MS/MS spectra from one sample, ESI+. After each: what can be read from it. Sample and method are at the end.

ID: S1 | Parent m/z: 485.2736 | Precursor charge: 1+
[70.0656] 100 = C4H8N+; [84.0447] 27 = C4H6NO+; [84.0809] 16 = C5H10N+; [86.0967] 30 = C5H12N+; [101.0712] 21 = C4H9N2O+; [110.0714] 36 = C5H8N3+
[128.0821] 24 = C5H10N3O+; [129.0661] 34 = C5H9N2O2+; [129.1026] 11; [146.0926] 28 = C5H12N3O2+; [156.0770] 15 = C6H10N3O2+; [187.1080] 20 = C8H15N2O3+
[211.1201] 16 = C9H15N4O2+; [229.1552] 77 = C11H21N2O3+; [239.1148] 25 = C10H15N4O3+; [240.0982] 16 = C10H14N3O4+; [244.1300] 11 = C10H18N3O4+; [257.1252] 22 = C10H17N4O4+
Assignment: Ion C21H37N6O7+, likely [M+H]+ of C21H36N6O7; structure open. Class: Polypeptides. Confidence 0.97. Eluted at 56 s.
Possible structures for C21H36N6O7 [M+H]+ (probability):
  0.11 CCC(C)C(NC(=O)C1CCCN1C(=O)C(CCC(N)=O)NC(=O)C(N)CCC(N)=O)C(=O)O (in silico)
  0.06 CC(C)CC(NC(=O)C1CCCN1C(=O)C(CCC(N)=O)NC(=O)C(N)CCC(N)=O)C(=O)O (in silico)
  0.83 something else

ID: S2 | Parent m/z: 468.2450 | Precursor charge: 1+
[60.0449] 8 = C2H6NO+; [70.0656] 100 = C4H8N+; [72.0813] 31 = C4H10N+; [74.0604] 16 = C3H8NO+; [84.0448] 17 = C4H6NO+; [84.0809] 31 = C5H10N+
[86.0967] 29 = C5H12N+; [102.0553] 9 = C4H8NO2+; [110.0715] 46 = C5H8N3+; [112.0869] 33 = C5H10N3+; [120.0810] 64 = C8H10N+; [127.0866] 7 = C6H11N2O+
[129.1024] 19; [136.0762] 26 = C8H10NO+; [156.0772] 8 = C6H10N3O2+; [219.1501] 8 = C13H19N2O+; [229.1555] 18 = C11H21N2O3+; [468.2481] 60 = precursor
Assignment: The ion is C21H34N5O7+. This ion alone may not settle the call. Confidence 0.95. Eluted at 56 s.

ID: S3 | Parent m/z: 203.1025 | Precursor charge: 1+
[60.0449] 12 = C2H6NO+ loss of C6H9NO3; [70.0656] 43 = C4H8N+ loss of C4H7NO4; [72.0812] 5 = C4H10N+ loss of C4H5NO4; [74.0605] 6 = C3H8NO+ loss of C5H7NO3; [84.0449] 6 = C4H6NO+ loss of C4H9NO3; [84.0811] 5 = C5H10N+ loss of C3H5NO4
[86.0967] 100 = C5H12N+ loss of C3H3NO4; [87.1005] 3; [101.0715] 3; [115.0504] 4 = C4H7N2O2+ loss of C4H8O2; [116.0710] 4; [129.1382] 3
[130.0866] 12 = C6H12NO2+ loss of C2H3NO2; [140.0711] 14 = C7H10NO2+ loss of CH5NO2; [143.1181] 13; [146.1174] 7; [157.0611] 6 = C6H9N2O3+ loss of C2H6O; [203.1032] 7 = precursor
Assignment: The ion is C8H15N2O4+. Class: Carboxylic acids and derivatives. Confidence 0.99. Eluted at 93 s.

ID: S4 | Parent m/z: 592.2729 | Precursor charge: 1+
[70.0656] 40 = C4H8N+; [72.0812] 16 = C4H10N+; [84.0447] 19 = C4H6NO+; [84.0811] 18 = C5H10N+; [86.0967] 86 = C5H12N+; [104.0530] 15
[110.0715] 16 = C5H8N3+; [127.0868] 14 = C6H11N2O+; [129.1025] 29; [130.0503] 44 = C5H8NO3+; [136.0759] 16 = C8H10NO+; [143.0821] 34 = C6H11N2O2+
[147.0767] 100 = C5H11N2O3+; [155.0820] 17 = C7H11N2O2+; [191.0854] 23 = C15H11+; [213.1239] 20 = C10H17N2O3+; [259.1488] 13 = C20H19+; [260.1609] 15 = C11H22N3O4+
Assignment: The ion is C26H38N7O9+. This ion alone may not settle the call. Confidence 0.90. Eluted at 123 s.

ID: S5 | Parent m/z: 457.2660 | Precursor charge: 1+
[70.0655] 100 = C4H8N+; [71.0688] 3; [72.0812] 34 = C4H10N+; [84.0446] 8 = C4H6NO+; [84.0810] 11 = C5H10N+; [86.0966] 41 = C5H12N+
[101.0709] 3; [102.0551] 6 = C4H8NO2+; [110.0714] 9 = C5H8N3+; [129.1024] 15; [136.0761] 3; [156.0770] 3
[183.1494] 6 = C10H19N2O+; [199.1806] 3; [201.1236] 10 = C9H17N2O3+; [229.1221] 6 = C15H17O2+; [229.1551] 83 = C11H21N2O3+; [230.1585] 5
Assignment: The ion is C21H37N4O7+. Confidence 0.98. Eluted at 143 s.

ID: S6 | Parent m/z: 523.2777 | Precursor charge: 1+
[70.0655] 62 = C4H8N+; [72.0811] 58 = C4H10N+; [84.0446] 14 = C4H6NO+; [84.0810] 13 = C5H10N+; [86.0966] 100 = C5H12N+; [102.0552] 10 = C4H8NO2+
[110.0714] 10 = C5H8N3+; [120.0810] 14 = C8H10N+; [129.1024] 18; [136.0759] 22 = C8H10NO+; [182.0815] 21 = C9H12NO3+; [183.1496] 8 = C10H19N2O+
[185.1651] 51 = C10H21N2O+; [213.1601] 33 = C11H21N2O2+; [215.1394] 20 = C10H19N2O3+; [247.1080] 22 = C13H15N2O3+; [293.1133] 45 = C14H17N2O5+; [312.1919] 14 = C15H26N3O4+
Assignment: Ion C25H39N4O8+, likely [M+H]+ of C25H38N4O8; structure open. Class: Polypeptides. Confidence 0.98. Eluted at 154 s.
Possible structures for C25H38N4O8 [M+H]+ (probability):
  0.15 CC(C)CC(NC(=O)C(N)C(C)C)C(=O)NC(CCC(=O)O)C(=O)NC(Cc1ccc(O)cc1)C(=O)O (in silico)
  0.85 something else

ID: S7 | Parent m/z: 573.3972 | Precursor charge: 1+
[70.0655] 55 = C4H8N+; [72.0811] 29 = C4H10N+; [84.0446] 16 = C4H6NO+; [84.0810] 25 = C5H10N+; [86.0966] 100 = C5H12N+; [101.0711] 17 = C4H9N2O+
[102.0551] 10 = C4H8NO2+; [110.0714] 11 = C5H8N3+; [129.1024] 24; [130.0864] 10 = C6H12NO2+; [136.0759] 9 = C8H10NO+; [147.1131] 12 = C6H15N2O2+
[157.1339] 10 = C8H17N2O+; [173.1287] 31 = C8H17N2O2+; [201.1236] 34 = C9H17N2O3+; [260.1967] 8 = C12H26N3O3+; [314.2077] 9 = C15H28N3O4+; [573.4031] 10 = precursor
Assignment: Ion C27H53N6O7+, likely [M+H]+ of C27H52N6O7; structure open. Class: Carboxylic acids and derivatives. Confidence 0.95. Eluted at 159 s.

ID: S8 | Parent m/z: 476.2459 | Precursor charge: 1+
[70.0656] 5 = C4H8N+; [86.0966] 7 = C5H12N+; [119.0857] 4 = C9H11+; [120.0811] 4; [126.0221] 27 = C2H8NO3S+; [173.0958] 4
[184.0736] 7; [197.1324] 4; [199.1483] 6 = C15H19+; [209.1328] 100 = C16H17+; [210.1363] 7; [223.1485] 4
[227.1434] 8 = C16H19O+; [299.1394] 4; [315.2110] 8 = C24H27+ loss of C2H11NO5S; [333.2216] 23 = C24H29O+ loss of C2H9NO4S; [351.2324] 19 = C24H31O2+ loss of C2H7NO3S; [476.2474] 12 = precursor
Assignment: The ion is C26H38NO5S+. Class: Steroids and steroid derivatives. Confidence 0.95. Eluted at 222 s.

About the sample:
Organism or sample type: Mus musculus
Instrument: Q Exactive
Material: jejunum
Method: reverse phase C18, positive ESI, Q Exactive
Extract: methanol-water (1:1)
Study: ABX 3D Mouse Plates 1-16
Repository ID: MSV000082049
